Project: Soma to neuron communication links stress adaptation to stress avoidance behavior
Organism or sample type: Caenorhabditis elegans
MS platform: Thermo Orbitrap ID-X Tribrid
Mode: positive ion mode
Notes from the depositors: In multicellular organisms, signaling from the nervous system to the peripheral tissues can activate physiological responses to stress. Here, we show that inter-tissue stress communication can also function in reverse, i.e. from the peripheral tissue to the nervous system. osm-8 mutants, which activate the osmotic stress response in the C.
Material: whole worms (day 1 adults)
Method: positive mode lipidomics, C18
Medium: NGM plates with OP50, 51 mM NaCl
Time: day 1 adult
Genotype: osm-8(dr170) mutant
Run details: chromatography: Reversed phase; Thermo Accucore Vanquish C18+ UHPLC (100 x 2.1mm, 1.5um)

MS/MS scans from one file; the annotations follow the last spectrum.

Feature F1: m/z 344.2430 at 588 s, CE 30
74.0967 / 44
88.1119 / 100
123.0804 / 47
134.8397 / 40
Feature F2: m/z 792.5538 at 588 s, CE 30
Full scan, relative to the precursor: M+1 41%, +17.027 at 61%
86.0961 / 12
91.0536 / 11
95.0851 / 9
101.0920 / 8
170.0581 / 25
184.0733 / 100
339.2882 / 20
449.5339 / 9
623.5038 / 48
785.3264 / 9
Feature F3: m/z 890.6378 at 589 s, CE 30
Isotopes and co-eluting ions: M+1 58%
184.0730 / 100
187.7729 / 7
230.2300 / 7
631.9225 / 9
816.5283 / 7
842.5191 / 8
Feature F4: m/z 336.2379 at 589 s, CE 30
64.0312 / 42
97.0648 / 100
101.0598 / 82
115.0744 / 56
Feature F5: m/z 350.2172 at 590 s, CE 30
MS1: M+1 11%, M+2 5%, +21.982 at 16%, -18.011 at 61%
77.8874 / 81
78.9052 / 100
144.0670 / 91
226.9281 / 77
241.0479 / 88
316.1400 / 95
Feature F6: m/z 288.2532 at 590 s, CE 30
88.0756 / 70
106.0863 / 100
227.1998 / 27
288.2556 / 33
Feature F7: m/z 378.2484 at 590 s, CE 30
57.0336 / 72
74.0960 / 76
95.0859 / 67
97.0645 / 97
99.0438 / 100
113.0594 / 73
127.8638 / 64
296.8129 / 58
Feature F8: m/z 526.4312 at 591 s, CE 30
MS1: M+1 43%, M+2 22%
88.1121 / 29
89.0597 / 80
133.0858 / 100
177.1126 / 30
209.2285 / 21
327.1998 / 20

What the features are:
F1 (344.2430): Composition C18H34NO5+; not identified further. (p = 0.92).
Annotated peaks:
- 74.0967 C4H12N+
- 88.1119 C5H14N+
- 123.0804 C8H11O+
F2 (792.5538): Composition C45H79NO8P+; not identified further. Class: Glycerophospholipids.
Annotated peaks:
- 86.0961 C5H12N+
- 91.0536 C7H7+
- 95.0851 C7H11+
- 170.0581 C4H13NO4P+
- 184.0733 C5H15NO4P+
- 339.2882 C21H39O3+
- 623.5038 C41H67O4+ (C4H12NO4P lost)
F3 (890.6378): Not annotated.
F4 (336.2379): Composition C16H34NO6+; not identified further.
Annotated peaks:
- 64.0312 C5H4+•
- 97.0648 C6H9O+
- 101.0598 C5H9O2+
- 115.0744 C6H11O2+
F5 (350.2172): Unknown.
F6 (288.2532): [M+H]+ of C16H33NO3: Lauryl diethanolamide, CCCCCCCCCCCC(=O)N(CCO)CCO, or an isomer much like it. Class: Fatty Acyls.
Annotated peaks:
- 88.0756 C4H10NO+
- 106.0863 C4H12NO2+ (C12H22O lost)
- 227.1998 C14H27O2+ (C2H7NO lost)
- 288.2556 C16H34NO3+ precursor
Structure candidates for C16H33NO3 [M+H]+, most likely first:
- 0.16 Lauryl diethanolamide, CCCCCCCCCCCC(=O)N(CCO)CCO
- 0.84 none of these
F7 (378.2484): Composition C18H36NO7+; not identified further.
Annotated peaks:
- 57.0336 C3H5O+
- 95.0859 C7H11+
- 97.0645 C6H9O+
- 99.0438 C5H7O2+
- 113.0594 C6H9O2+
F8 (526.4312): Composition C27H60NO8+; not identified further. Class: Organooxygen compounds. (p = 0.99)
